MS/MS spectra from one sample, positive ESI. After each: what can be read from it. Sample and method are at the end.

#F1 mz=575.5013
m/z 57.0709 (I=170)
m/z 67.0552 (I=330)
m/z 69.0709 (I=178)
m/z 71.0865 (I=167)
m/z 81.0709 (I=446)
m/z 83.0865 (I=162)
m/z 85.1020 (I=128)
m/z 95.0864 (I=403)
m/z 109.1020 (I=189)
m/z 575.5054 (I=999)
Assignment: The ion is C37H67O4+. Class: Glycerolipids. Estimated probability 1.00. RT = 970 s.
Peaks:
- 575.5054: C37H67O4+ (precursor)
- 109.1020: C8H13+
- 95.0864: C7H11+
- 85.1020: C6H13+
- 83.0865: C6H11+
- 81.0709: C6H9+
- 71.0865: C5H11+
- 69.0709: C5H9+
- 67.0552: C5H7+
- 57.0709: C4H9+

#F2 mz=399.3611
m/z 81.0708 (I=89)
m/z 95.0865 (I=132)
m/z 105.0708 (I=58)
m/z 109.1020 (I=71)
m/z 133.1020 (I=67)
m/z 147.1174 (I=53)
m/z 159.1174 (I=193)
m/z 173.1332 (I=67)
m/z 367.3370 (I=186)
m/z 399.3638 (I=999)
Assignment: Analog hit: 7alpha-Hydroxycholesterol | CC(C)CCCC(C)C1CCC2C3C(O)C=C4CC(O)CCC4(C)C3CCC12C | [M+H-H2O]+ | delta +14.0157 | +CH2. Ion formula C28H47O+. Likely change: one more CH2 (methylated form or homolog). The scaffold is a hypothesis. RT = 972 s.
Peaks:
- 399.3638: C28H47O+ (precursor)
- 367.3370: C27H43+ (loss of CH4O)
- 173.1332: C13H17+
- 159.1174: C12H15+
- 147.1174: C11H15+
- 133.1020: C10H13+
- 109.1020: C8H13+
- 105.0708: C8H9+
- 95.0865: C7H11+
- 81.0708: C6H9+

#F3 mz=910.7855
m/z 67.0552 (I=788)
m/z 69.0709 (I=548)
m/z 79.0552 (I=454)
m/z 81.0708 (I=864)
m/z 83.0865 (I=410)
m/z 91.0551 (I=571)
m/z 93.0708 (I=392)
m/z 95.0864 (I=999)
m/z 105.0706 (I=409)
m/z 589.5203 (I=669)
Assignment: Level 3: TG 55:6 | C58H100O6 | [M+NH4]+. RT = 974 s.
Peaks:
- 589.5203: C38H69O4+
- 105.0706: C8H9+
- 95.0864: C7H11+
- 93.0708: C7H9+
- 91.0551: C7H7+
- 83.0865: C6H11+
- 81.0708: C6H9+
- 79.0552: C6H7+
- 69.0709: C5H9+
- 67.0552: C5H7+

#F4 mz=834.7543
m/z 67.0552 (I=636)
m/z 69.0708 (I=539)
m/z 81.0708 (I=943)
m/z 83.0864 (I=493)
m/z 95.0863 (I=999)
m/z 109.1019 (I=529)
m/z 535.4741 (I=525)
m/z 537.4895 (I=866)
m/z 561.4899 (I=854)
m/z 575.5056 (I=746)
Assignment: Lipid: TG 49:2 (C52H96O6, [M+NH4]+). RT = 976 s.
Peaks:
- 575.5056: C37H67O4+
- 561.4899: C36H65O4+
- 537.4895: C34H65O4+
- 535.4741: C34H63O4+
- 109.1019: C8H13+
- 95.0863: C7H11+
- 83.0864: C6H11+
- 81.0708: C6H9+
- 69.0708: C5H9+
- 67.0552: C5H7+

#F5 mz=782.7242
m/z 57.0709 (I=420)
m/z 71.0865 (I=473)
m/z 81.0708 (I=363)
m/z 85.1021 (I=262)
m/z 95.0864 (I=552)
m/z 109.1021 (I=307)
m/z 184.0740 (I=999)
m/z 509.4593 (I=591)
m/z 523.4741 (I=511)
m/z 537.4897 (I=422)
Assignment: Precursor ion composition C48H96NO6+; no structure assigned. RT = 977 s.
Peaks:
- 537.4897: C34H65O4+
- 523.4741: C33H63O4+
- 509.4593: C32H61O4+
- 109.1021: C8H13+
- 95.0864: C7H11+
- 85.1021: C6H13+
- 81.0708: C6H9+
- 71.0865: C5H11+
- 57.0709: C4H9+

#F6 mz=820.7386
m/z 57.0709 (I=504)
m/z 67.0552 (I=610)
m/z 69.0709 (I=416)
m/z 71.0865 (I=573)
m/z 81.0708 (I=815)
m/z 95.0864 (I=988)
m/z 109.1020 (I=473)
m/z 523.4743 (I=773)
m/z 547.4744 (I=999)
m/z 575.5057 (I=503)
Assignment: triacylglycerol; TG 48:2; C51H94O6; [M+NH4]+. RT = 977 s.
Peaks:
- 575.5057: C37H67O4+
- 547.4744: C35H63O4+
- 523.4743: C33H63O4+
- 109.1020: C8H13+
- 95.0864: C7H11+
- 81.0708: C6H9+
- 71.0865: C5H11+
- 69.0709: C5H9+
- 67.0552: C5H7+
- 57.0709: C4H9+

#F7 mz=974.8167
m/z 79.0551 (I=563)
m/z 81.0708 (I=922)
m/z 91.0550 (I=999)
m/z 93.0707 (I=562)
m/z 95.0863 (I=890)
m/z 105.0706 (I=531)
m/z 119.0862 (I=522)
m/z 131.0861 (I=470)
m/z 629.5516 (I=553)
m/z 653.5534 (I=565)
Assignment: The ion is C63H108NO6+. Class: Glycerolipids. Estimated probability 1.00. RT = 977 s.
Peaks:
- 653.5534: C43H73O4+
- 629.5516: C41H73O4+
- 131.0861: C10H11+
- 119.0862: C9H11+
- 105.0706: C8H9+
- 95.0863: C7H11+
- 93.0707: C7H9+
- 91.0550: C7H7+
- 81.0708: C6H9+
- 79.0551: C6H7+

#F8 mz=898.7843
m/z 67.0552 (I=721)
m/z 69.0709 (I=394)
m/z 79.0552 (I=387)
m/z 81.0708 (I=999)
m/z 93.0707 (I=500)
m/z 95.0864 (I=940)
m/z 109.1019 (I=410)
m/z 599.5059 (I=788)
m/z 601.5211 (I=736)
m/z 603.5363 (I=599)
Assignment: [M+NH4]+ of TG 54:5, C57H100O6 (rule-based lipid annotation). Sum composition; the individual chains are not resolved. RT = 978 s.
Peaks:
- 603.5363: C39H71O4+
- 601.5211: C39H69O4+
- 599.5059: C39H67O4+
- 109.1019: C8H13+
- 95.0864: C7H11+
- 93.0707: C7H9+
- 81.0708: C6H9+
- 79.0552: C6H7+
- 69.0709: C5H9+
- 67.0552: C5H7+

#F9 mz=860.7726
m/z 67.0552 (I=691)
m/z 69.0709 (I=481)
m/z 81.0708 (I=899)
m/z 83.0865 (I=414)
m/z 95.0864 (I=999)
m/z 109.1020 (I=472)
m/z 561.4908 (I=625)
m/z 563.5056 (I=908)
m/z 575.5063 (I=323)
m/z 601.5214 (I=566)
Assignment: Level 3: TG 51:3 | C54H98O6 | [M+NH4]+. Only the total of carbons and double bonds is known. RT = 980 s.
Peaks:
- 601.5214: C39H69O4+
- 575.5063: C37H67O4+
- 563.5056: C36H67O4+
- 561.4908: C36H65O4+
- 109.1020: C8H13+
- 95.0864: C7H11+
- 83.0865: C6H11+
- 81.0708: C6H9+
- 69.0709: C5H9+
- 67.0552: C5H7+

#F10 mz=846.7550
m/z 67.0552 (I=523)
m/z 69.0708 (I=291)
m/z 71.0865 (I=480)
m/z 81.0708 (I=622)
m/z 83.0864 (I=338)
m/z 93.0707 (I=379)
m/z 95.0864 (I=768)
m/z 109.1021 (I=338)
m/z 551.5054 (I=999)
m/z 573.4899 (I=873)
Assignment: triacylglycerol; TG 50:3; C53H96O6; [M+NH4]+. RT = 981 s.
Peaks:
- 573.4899: C37H65O4+
- 551.5054: C35H67O4+
- 109.1021: C8H13+
- 95.0864: C7H11+
- 93.0707: C7H9+
- 83.0864: C6H11+
- 81.0708: C6H9+
- 71.0865: C5H11+
- 69.0708: C5H9+
- 67.0552: C5H7+

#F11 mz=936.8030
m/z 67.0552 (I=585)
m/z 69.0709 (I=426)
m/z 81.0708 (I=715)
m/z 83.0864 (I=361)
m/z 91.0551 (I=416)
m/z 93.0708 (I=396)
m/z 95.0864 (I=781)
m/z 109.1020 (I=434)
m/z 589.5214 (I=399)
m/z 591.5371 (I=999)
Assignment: The ion is C60H106NO6+. Class: Glycerolipids. Estimated probability 0.99. RT = 981 s.
Peaks:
- 591.5371: C38H71O4+
- 589.5214: C38H69O4+
- 109.1020: C8H13+
- 95.0864: C7H11+
- 93.0708: C7H9+
- 91.0551: C7H7+
- 83.0864: C6H11+
- 81.0708: C6H9+
- 69.0709: C5H9+
- 67.0552: C5H7+

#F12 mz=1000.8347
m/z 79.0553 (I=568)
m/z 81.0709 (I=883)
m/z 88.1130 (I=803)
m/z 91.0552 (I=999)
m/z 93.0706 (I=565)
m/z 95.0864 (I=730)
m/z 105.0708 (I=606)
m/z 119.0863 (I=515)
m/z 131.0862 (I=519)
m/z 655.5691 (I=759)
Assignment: Best ion formula, uncertain: C65H110NO6+. Estimated probability 0.50. RT = 982 s.
Peaks:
- 655.5691: C43H75O4+
- 131.0862: C10H11+
- 119.0863: C9H11+
- 105.0708: C8H9+
- 95.0864: C7H11+
- 93.0706: C7H9+
- 91.0552: C7H7+
- 81.0709: C6H9+
- 79.0553: C6H7+

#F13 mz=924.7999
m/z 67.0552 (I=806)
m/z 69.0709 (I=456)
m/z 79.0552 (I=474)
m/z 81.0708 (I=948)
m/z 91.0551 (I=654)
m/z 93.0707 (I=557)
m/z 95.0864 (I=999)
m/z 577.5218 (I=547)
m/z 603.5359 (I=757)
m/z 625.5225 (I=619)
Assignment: Level 3: TG 56:6 | C59H102O6 | [M+NH4]+. Only the total of carbons and double bonds is known. RT = 983 s.
Peaks:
- 625.5225: C41H69O4+
- 603.5359: C39H71O4+
- 577.5218: C37H69O4+
- 95.0864: C7H11+
- 93.0707: C7H9+
- 91.0551: C7H7+
- 81.0708: C6H9+
- 79.0552: C6H7+
- 69.0709: C5H9+
- 67.0552: C5H7+

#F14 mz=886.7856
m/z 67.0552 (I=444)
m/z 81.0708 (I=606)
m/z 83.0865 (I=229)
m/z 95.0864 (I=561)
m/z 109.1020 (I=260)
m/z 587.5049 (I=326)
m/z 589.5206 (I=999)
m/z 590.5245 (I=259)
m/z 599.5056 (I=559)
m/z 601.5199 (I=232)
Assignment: Level 3: TG 53:4 | C56H100O6 | [M+NH4]+. Only the total of carbons and double bonds is known. RT = 983 s.
Peaks:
- 601.5199: C39H69O4+
- 599.5056: C39H67O4+
- 589.5206: C38H69O4+
- 587.5049: C38H67O4+
- 109.1020: C8H13+
- 95.0864: C7H11+
- 83.0865: C6H11+
- 81.0708: C6H9+
- 67.0552: C5H7+

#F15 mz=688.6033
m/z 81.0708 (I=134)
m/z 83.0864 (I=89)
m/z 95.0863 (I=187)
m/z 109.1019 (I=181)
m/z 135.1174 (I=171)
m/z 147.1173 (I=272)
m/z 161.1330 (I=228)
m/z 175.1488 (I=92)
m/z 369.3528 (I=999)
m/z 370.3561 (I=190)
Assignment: Fragments are those of a cholesteryl ester. Mass fits CE 20:5, C47H74O2, as [M+NH4]+. RT = 984 s.
Peaks:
- 369.3528: C27H45+
- 175.1488: C13H19+
- 161.1330: C12H17+
- 147.1173: C11H15+
- 135.1174: C10H15+
- 109.1019: C8H13+
- 95.0863: C7H11+
- 83.0864: C6H11+
- 81.0708: C6H9+

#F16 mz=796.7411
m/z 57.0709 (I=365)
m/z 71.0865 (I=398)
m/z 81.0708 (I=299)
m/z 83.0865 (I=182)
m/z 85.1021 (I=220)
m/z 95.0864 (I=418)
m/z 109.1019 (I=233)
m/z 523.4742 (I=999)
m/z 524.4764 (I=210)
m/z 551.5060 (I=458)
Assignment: triacylglycerol; TG 46:0; C49H94O6; [M+NH4]+. RT = 984 s.
Peaks:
- 551.5060: C35H67O4+
- 523.4742: C33H63O4+
- 109.1019: C8H13+
- 95.0864: C7H11+
- 85.1021: C6H13+
- 83.0865: C6H11+
- 81.0708: C6H9+
- 71.0865: C5H11+
- 57.0709: C4H9+

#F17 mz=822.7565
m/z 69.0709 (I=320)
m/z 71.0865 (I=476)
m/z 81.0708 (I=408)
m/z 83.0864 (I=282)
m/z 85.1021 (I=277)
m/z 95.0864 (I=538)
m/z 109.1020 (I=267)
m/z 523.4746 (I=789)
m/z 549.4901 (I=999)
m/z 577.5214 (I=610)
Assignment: Lipid: TG 48:1 (C51H96O6, [M+NH4]+). RT = 986 s.
Peaks:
- 577.5214: C37H69O4+
- 549.4901: C35H65O4+
- 523.4746: C33H63O4+
- 109.1020: C8H13+
- 95.0864: C7H11+
- 85.1021: C6H13+
- 83.0864: C6H11+
- 81.0708: C6H9+
- 71.0865: C5H11+
- 69.0709: C5H9+

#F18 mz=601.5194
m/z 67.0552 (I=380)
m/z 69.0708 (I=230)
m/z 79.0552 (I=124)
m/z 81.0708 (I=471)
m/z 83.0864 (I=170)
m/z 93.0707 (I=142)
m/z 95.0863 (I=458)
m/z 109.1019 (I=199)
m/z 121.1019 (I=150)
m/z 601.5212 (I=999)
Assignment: Likely formula C39H70O5 ([M+H-H2O]+, ion C39H69O4+). Class: Glycerolipids. Estimated probability 0.91. RT = 988 s.
Peaks:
- 601.5212: C39H69O4+ (precursor)
- 121.1019: C9H13+
- 109.1019: C8H13+
- 95.0863: C7H11+
- 93.0707: C7H9+
- 83.0864: C6H11+
- 81.0708: C6H9+
- 79.0552: C6H7+
- 69.0708: C5H9+
- 67.0552: C5H7+

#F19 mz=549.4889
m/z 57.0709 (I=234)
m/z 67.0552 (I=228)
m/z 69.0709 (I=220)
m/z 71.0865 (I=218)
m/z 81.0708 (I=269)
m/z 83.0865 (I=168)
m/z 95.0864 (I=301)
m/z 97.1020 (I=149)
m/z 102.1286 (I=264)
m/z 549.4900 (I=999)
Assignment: Likely formula C35H66O5 ([M+H-H2O]+, ion C35H65O4+). Estimated probability 0.95. RT = 988 s.
Peaks:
- 549.4900: C35H65O4+ (precursor)
- 97.1020: C7H13+
- 95.0864: C7H11+
- 83.0865: C6H11+
- 81.0708: C6H9+
- 71.0865: C5H11+
- 69.0709: C5H9+
- 67.0552: C5H7+
- 57.0709: C4H9+

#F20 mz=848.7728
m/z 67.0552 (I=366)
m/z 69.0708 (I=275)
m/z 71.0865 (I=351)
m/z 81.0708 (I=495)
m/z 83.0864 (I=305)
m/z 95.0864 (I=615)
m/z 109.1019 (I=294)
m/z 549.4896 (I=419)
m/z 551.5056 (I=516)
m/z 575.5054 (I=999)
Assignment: Level 3: TG 50:2 | C53H98O6 | [M+NH4]+. RT = 989 s.
Peaks:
- 575.5054: C37H67O4+
- 551.5056: C35H67O4+
- 549.4896: C35H65O4+
- 109.1019: C8H13+
- 95.0864: C7H11+
- 83.0864: C6H11+
- 81.0708: C6H9+
- 71.0865: C5H11+
- 69.0708: C5H9+
- 67.0552: C5H7+

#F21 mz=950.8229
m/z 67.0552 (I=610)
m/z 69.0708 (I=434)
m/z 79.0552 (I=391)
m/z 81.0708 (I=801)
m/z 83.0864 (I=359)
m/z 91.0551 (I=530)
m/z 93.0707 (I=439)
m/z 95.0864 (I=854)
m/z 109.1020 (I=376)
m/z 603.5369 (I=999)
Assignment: triacylglycerol; TG 58:7; C61H104O6; [M+NH4]+. RT = 989 s.
Peaks:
- 603.5369: C39H71O4+
- 109.1020: C8H13+
- 95.0864: C7H11+
- 93.0707: C7H9+
- 91.0551: C7H7+
- 83.0864: C6H11+
- 81.0708: C6H9+
- 79.0552: C6H7+
- 69.0708: C5H9+
- 67.0552: C5H7+

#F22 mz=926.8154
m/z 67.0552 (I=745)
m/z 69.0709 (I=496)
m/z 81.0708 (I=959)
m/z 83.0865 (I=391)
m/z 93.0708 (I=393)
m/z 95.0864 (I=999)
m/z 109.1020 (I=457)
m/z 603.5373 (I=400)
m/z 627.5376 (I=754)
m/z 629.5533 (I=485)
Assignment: triacylglycerol; TG 56:5; C59H104O6; [M+NH4]+. RT = 992 s.
Peaks:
- 629.5533: C41H73O4+
- 627.5376: C41H71O4+
- 603.5373: C39H71O4+
- 109.1020: C8H13+
- 95.0864: C7H11+
- 93.0708: C7H9+
- 83.0865: C6H11+
- 81.0708: C6H9+
- 69.0709: C5H9+
- 67.0552: C5H7+

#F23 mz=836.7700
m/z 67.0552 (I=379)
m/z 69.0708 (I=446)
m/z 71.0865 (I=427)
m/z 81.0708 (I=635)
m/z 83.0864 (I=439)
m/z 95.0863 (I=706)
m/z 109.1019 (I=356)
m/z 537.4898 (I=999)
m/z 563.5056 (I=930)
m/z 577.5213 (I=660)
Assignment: triacylglycerol; TG 49:1; C52H98O6; [M+NH4]+. RT = 993 s.
Peaks:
- 577.5213: C37H69O4+
- 563.5056: C36H67O4+
- 537.4898: C34H65O4+
- 109.1019: C8H13+
- 95.0863: C7H11+
- 83.0864: C6H11+
- 81.0708: C6H9+
- 71.0865: C5H11+
- 69.0708: C5H9+
- 67.0552: C5H7+

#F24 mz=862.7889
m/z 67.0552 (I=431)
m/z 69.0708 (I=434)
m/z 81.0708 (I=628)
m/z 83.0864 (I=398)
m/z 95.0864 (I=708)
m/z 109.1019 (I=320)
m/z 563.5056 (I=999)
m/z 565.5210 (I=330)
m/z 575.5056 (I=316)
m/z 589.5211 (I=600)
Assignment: Level 3: TG 51:2 | C54H100O6 | [M+NH4]+. RT = 995 s.
Peaks:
- 589.5211: C38H69O4+
- 575.5056: C37H67O4+
- 565.5210: C36H69O4+
- 563.5056: C36H67O4+
- 109.1019: C8H13+
- 95.0864: C7H11+
- 83.0864: C6H11+
- 81.0708: C6H9+
- 69.0708: C5H9+
- 67.0552: C5H7+

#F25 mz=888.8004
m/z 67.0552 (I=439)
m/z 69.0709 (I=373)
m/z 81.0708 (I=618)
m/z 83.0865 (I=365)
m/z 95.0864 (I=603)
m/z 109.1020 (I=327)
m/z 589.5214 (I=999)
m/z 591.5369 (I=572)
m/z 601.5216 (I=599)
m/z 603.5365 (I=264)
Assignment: Lipid: TG 53:3 (C56H102O6, [M+NH4]+). Sum composition; the individual chains are not resolved. RT = 996 s.
Peaks:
- 603.5365: C39H71O4+
- 601.5216: C39H69O4+
- 591.5369: C38H71O4+
- 589.5214: C38H69O4+
- 109.1020: C8H13+
- 95.0864: C7H11+
- 83.0865: C6H11+
- 81.0708: C6H9+
- 69.0709: C5H9+
- 67.0552: C5H7+

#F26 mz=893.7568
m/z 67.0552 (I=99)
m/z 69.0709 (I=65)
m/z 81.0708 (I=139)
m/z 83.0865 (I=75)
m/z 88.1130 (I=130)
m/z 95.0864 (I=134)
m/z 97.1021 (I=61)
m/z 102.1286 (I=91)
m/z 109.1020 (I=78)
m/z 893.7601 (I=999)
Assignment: Best ion formula, uncertain: C56H102NaO6+. RT = 996 s.
Peaks:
- 893.7601: C56H102NaO6+ (precursor)
- 109.1020: C8H13+
- 97.1021: C7H13+
- 95.0864: C7H11+
- 83.0865: C6H11+
- 81.0708: C6H9+
- 69.0709: C5H9+
- 67.0552: C5H7+

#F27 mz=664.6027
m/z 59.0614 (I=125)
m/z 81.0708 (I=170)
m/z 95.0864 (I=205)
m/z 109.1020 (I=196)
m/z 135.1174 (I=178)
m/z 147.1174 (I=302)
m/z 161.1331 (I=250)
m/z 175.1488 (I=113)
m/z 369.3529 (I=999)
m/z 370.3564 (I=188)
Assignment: Lipid: CE 18:3 (C45H74O2, [M+NH4]+). RT = 996 s.
Peaks:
- 369.3529: C27H45+
- 175.1488: C13H19+
- 161.1331: C12H17+
- 147.1174: C11H15+
- 135.1174: C10H15+
- 109.1020: C8H13+
- 95.0864: C7H11+
- 81.0708: C6H9+

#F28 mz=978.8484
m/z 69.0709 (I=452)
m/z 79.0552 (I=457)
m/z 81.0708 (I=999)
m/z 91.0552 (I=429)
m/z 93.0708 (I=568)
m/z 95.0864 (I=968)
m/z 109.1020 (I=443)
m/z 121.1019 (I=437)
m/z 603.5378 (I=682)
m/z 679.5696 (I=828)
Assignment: The ion is C63H112NO6+. Class: Glycerolipids. Estimated probability 0.99. RT = 998 s.
Peaks:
- 679.5696: C45H75O4+
- 603.5378: C39H71O4+
- 121.1019: C9H13+
- 109.1020: C8H13+
- 95.0864: C7H11+
- 93.0708: C7H9+
- 91.0552: C7H7+
- 81.0708: C6H9+
- 79.0552: C6H7+
- 69.0709: C5H9+

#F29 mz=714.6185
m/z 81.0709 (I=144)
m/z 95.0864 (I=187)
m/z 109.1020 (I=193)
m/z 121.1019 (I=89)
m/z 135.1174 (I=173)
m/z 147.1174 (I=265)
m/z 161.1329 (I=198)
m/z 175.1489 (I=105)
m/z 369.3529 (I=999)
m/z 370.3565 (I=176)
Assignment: Lipid: CE 22:6 (C49H76O2, [M+NH4]+). RT = 999 s.
Peaks:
- 369.3529: C27H45+
- 175.1489: C13H19+
- 161.1329: C12H17+
- 147.1174: C11H15+
- 135.1174: C10H15+
- 121.1019: C9H13+
- 109.1020: C8H13+
- 95.0864: C7H11+
- 81.0709: C6H9+

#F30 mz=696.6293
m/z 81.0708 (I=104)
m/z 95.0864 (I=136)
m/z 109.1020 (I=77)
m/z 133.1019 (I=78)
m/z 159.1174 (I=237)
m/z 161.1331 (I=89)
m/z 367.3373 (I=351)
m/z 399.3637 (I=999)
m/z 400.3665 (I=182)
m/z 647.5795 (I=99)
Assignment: Likely formula C46H78O3 ([M+NH4]+, ion C46H82NO3+). Class: Steroids and steroid derivatives. Estimated probability 0.92. RT = 1000 s.
Peaks:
- 647.5795: C45H75O2+ (loss of CH7NO)
- 399.3637: C28H47O+
- 367.3373: C27H43+
- 161.1331: C12H17+
- 159.1174: C12H15+
- 133.1019: C10H13+
- 109.1020: C8H13+
- 95.0864: C7H11+
- 81.0708: C6H9+

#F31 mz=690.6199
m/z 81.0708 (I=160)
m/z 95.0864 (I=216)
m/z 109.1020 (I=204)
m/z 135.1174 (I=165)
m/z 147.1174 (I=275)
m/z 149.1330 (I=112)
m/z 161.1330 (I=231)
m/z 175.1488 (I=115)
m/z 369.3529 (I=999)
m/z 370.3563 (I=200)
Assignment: Lipid: CE 20:4 (C47H76O2, [M+NH4]+). RT = 1001 s.
Peaks:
- 369.3529: C27H45+
- 175.1488: C13H19+
- 161.1330: C12H17+
- 149.1330: C11H17+
- 147.1174: C11H15+
- 135.1174: C10H15+
- 109.1020: C8H13+
- 95.0864: C7H11+
- 81.0708: C6H9+

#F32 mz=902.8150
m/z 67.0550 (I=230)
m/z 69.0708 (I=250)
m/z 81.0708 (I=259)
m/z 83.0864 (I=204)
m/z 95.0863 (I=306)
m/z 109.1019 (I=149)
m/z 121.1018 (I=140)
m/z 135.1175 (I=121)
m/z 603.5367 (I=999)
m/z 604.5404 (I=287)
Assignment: Lipid: TG 54:3 (C57H104O6, [M+NH4]+). RT = 1005 s.
Peaks:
- 603.5367: C39H71O4+
- 135.1175: C10H15+
- 121.1018: C9H13+
- 109.1019: C8H13+
- 95.0863: C7H11+
- 83.0864: C6H11+
- 81.0708: C6H9+
- 69.0708: C5H9+
- 67.0550: C5H7+

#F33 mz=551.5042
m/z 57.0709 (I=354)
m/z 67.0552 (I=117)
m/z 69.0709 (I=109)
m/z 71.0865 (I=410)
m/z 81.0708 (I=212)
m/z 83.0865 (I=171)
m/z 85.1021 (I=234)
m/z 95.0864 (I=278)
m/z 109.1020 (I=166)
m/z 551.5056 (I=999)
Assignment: The ion is C35H67O4+. Class: Glycerolipids. Estimated probability 1.00. RT = 1005 s.
Peaks:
- 551.5056: C35H67O4+ (precursor)
- 109.1020: C8H13+
- 95.0864: C7H11+
- 85.1021: C6H13+
- 83.0865: C6H11+
- 81.0708: C6H9+
- 71.0865: C5H11+
- 69.0709: C5H9+
- 67.0552: C5H7+
- 57.0709: C4H9+

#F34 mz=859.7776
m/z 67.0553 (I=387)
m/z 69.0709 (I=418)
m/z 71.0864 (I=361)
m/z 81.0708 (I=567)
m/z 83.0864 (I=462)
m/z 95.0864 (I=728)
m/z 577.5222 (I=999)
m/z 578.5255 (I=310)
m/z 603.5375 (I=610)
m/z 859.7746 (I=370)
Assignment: Likely formula C55H102O6 ([M+H]+, ion C55H103O6+). Class: Glycerolipids. Estimated probability 0.99. RT = 1006 s.
Peaks:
- 859.7746: C55H103O6+ (precursor)
- 603.5375: C39H71O4+
- 577.5222: C37H69O4+
- 95.0864: C7H11+
- 83.0864: C6H11+
- 81.0708: C6H9+
- 71.0864: C5H11+
- 69.0709: C5H9+
- 67.0553: C5H7+

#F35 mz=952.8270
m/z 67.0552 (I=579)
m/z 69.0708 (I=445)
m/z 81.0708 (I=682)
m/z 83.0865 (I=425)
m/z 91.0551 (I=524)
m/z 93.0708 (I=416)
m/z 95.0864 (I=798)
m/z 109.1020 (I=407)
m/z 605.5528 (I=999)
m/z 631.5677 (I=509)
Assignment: The ion is C61H110NO6+. Class: Glycerolipids. Estimated probability 1.00. RT = 1007 s.
Peaks:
- 631.5677: C41H75O4+
- 605.5528: C39H73O4+
- 109.1020: C8H13+
- 95.0864: C7H11+
- 93.0708: C7H9+
- 91.0551: C7H7+
- 83.0865: C6H11+
- 81.0708: C6H9+
- 69.0708: C5H9+
- 67.0552: C5H7+

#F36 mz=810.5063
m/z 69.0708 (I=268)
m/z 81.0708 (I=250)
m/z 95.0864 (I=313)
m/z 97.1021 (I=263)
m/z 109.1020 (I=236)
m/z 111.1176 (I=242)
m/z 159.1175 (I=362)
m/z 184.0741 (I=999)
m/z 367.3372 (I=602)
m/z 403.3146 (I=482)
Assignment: Level 4: C47H73NO8P+. RT = 1008 s.
Peaks:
- 367.3372: C27H43+
- 159.1175: C12H15+
- 111.1176: C8H15+
- 109.1020: C8H13+
- 97.1021: C7H13+
- 95.0864: C7H11+
- 81.0708: C6H9+
- 69.0708: C5H9+

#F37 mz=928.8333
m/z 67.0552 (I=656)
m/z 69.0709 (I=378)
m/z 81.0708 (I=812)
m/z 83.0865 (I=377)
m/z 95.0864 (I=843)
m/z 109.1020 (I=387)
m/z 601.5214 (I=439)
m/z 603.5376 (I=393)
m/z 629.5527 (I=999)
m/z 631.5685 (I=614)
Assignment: triacylglycerol; TG 56:4; C59H106O6; [M+NH4]+. RT = 1009 s.
Peaks:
- 631.5685: C41H75O4+
- 629.5527: C41H73O4+
- 603.5376: C39H71O4+
- 601.5214: C39H69O4+
- 109.1020: C8H13+
- 95.0864: C7H11+
- 83.0865: C6H11+
- 81.0708: C6H9+
- 69.0709: C5H9+
- 67.0552: C5H7+

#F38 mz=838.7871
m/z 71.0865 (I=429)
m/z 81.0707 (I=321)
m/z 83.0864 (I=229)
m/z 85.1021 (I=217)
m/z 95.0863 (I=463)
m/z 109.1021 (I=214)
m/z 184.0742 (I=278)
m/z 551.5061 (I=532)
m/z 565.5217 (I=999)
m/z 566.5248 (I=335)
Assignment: [M+NH4]+ of TG 49:0, C52H100O6 (rule-based lipid annotation). Sum composition; the individual chains are not resolved. RT = 1011 s.
Peaks:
- 565.5217: C36H69O4+
- 551.5061: C35H67O4+
- 109.1021: C8H13+
- 95.0863: C7H11+
- 85.1021: C6H13+
- 83.0864: C6H11+
- 81.0707: C6H9+
- 71.0865: C5H11+

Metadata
Source: Homo sapiens
MS platform: Q-Exactive
Preparation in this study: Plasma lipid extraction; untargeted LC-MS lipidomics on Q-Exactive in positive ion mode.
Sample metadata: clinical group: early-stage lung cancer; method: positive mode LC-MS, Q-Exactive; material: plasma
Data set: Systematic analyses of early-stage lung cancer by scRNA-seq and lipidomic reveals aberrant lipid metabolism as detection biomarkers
